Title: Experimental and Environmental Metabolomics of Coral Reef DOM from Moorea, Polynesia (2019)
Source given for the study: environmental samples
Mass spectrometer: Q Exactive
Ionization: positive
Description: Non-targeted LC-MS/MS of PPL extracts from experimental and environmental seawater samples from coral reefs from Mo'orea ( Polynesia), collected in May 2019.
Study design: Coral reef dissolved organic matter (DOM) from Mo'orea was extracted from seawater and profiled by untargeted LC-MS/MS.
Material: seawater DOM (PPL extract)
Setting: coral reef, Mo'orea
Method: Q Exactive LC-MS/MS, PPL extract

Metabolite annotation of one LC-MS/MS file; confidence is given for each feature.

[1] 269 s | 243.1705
picco 81.0701 int. 12 "C6H9+"; picco 97.0649 int. 18 "C6H9O+"; picco 98.0965 int. 34 "C6H12N+"; picco 99.0805 int. 9 "C6H11O+"; picco 100.0757 int. 7 "C5H10NO+"; picco 111.0442 int. 7 "C6H7O2+";
picco 114.0915 int. 8 "C6H12NO+"; picco 116.1071 int. 13 "C6H14NO+"; picco 123.0805 int. 8 "C8H11O+"; picco 128.0708 int. 10 "C6H10NO2+"; picco 141.1149 int. 6; picco 165.0911 int. 5 "C10H13O2+ (C2H10N2O lost)";
picco 169.0863 int. 10 "C9H13O3+ (C3H10N2 lost)"; picco 179.1067 int. 6 "C11H15O2+ (CH8N2O lost)"; picco 198.1490 int. 56 "C11H20NO2+ (CH3NO lost)"; picco 207.1381 int. 5; picco 226.1440 int. 100 "C12H20NO3+ (NH3 lost)"; picco 243.1711 int. 10 "precursor"
Ion C12H23N2O3+, likely [M+H]+ of C12H22N2O3; structure open. (p = 0.86)

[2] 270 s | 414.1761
picco 227.1070 int. 19 "C15H15O2+"; picco 269.1174 int. 22 "C17H17O3+"; picco 273.1122 int. 24 "C16H17O4+"; picco 287.1279 int. 32 "C17H19O4+"; picco 301.1073 int. 23 "C17H17O5+"; picco 305.1386 int. 21 "C17H21O5+";
picco 315.1227 int. 47 "C18H19O5+ (CH9NO4 lost)"; picco 315.1593 int. 27; picco 319.1180 int. 26 "C17H19O6+ (C2H9NO3 lost)"; picco 333.1335 int. 68 "C18H21O6+ (CH7NO3 lost)"; picco 343.1174 int. 29 "C19H19O6+ (H9NO3 lost)"; picco 343.1546 int. 24;
picco 351.1443 int. 40 "C18H23O7+ (CH5NO2 lost)"; picco 361.1281 int. 70 "C19H21O7+ (2 H2O + NH3 lost)"; picco 361.1656 int. 35; picco 379.1390 int. 100 "C19H23O8+ (H2O + NH3 lost)"; picco 379.1770 int. 23; picco 397.1490 int. 50 "C19H25O9+ (NH3 lost)"
Ion C19H28NO9+, likely [M+NH4]+ of C19H24O9; structure open. (p = 0.99)

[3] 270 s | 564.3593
picco 87.0442 int. 11 "C4H7O2+"; picco 89.0598 int. 100 "C4H9O2+ (*CCOCCO)"; picco 107.0704 int. 1; picco 117.0909 int. 1 "C6H13O2+"; picco 131.0704 int. 4 "C6H11O3+"; picco 133.0860 int. 68 "C6H13O3+ (*CCOCCOCCO)";
picco 175.0969 int. 3 "C8H15O4+"; picco 177.1122 int. 20 "C8H17O4+ (*CCOCCOCCOCCO)"; picco 221.1386 int. 3 "C10H21O5+ (*CCOCCOCCOCCOCCO)"; picco 283.1754 int. 2; picco 503.3064 int. 1 "C22H47O12+ (*OCCOCCOCCOCCOCCOCCOCCOCCOCCOCCOCCO)"; picco 547.3327 int. 9 "C24H51O13+ (NH3 lost)";
picco 564.3603 int. 1 "precursor"
[M+NH4]+ of dodecaethylene glycol (C24H50O13); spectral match. OCCOCCOCCOCCOCCOCCOCCOCCOCCOCCOCCOCCO

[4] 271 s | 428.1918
picco 283.1331 int. 29 "C18H19O3+"; picco 287.1279 int. 29 "C17H19O4+"; picco 301.1075 int. 29 "C17H17O5+"; picco 301.1438 int. 41 "C18H21O4+"; picco 319.1180 int. 29 "C17H19O6+"; picco 329.1020 int. 28 "C18H17O6+ (C2H13NO3 lost)";
picco 329.1387 int. 63 "C19H21O5+ (CH9NO4 lost)"; picco 347.1124 int. 48 "C18H19O7+ (C2H11NO2 lost)"; picco 347.1496 int. 69 "C19H23O6+ (CH7NO3 lost)"; picco 357.1335 int. 45 "C20H21O6+ (H9NO3 lost)"; picco 365.1231 int. 39 "C18H21O8+ (C2H9NO lost)"; picco 365.1611 int. 32 "C19H25O7+ (CH5NO2 lost)";
picco 375.1062 int. 39; picco 375.1446 int. 93 "C20H23O7+ (2 H2O + NH3 lost)"; picco 393.1165 int. 65; picco 393.1556 int. 100 "C20H25O8+ (H2O + NH3 lost)"; picco 411.1272 int. 36; picco 411.1660 int. 46 "C20H27O9+ (NH3 lost)"
Ion C20H30NO9+, likely [M+NH4]+ of C20H26O9; structure open. (p = 0.99)

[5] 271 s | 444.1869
picco 86.0602 int. 85; picco 100.0393 int. 33; picco 178.0863 int. 30 "C10H12NO2+"; picco 182.1177 int. 100 "C10H16NO2+"; picco 210.1491 int. 30 "C12H20NO2+"; picco 214.1440 int. 24 "C11H20NO3+";
picco 231.1705 int. 21; picco 299.1281 int. 25 "C18H19O4+"; picco 303.1232 int. 21 "C17H19O5+"; picco 309.1809 int. 47; picco 317.1385 int. 24 "C18H21O5+"; picco 331.1180 int. 22 "C18H19O6+";
picco 345.1337 int. 45 "C19H21O6+ (CH9NO4 lost)"; picco 363.1444 int. 45 "C19H23O7+ (CH7NO3 lost)"; picco 373.1284 int. 28 "C20H21O7+ (H9NO3 lost)"; picco 391.1389 int. 56 "C20H23O8+ (2 H2O + NH3 lost)"; picco 409.1499 int. 62 "C20H25O9+ (H2O + NH3 lost)"; picco 426.2597 int. 24
Ion formula C20H30NO10+; adduct and structure open. (p = 1.00)
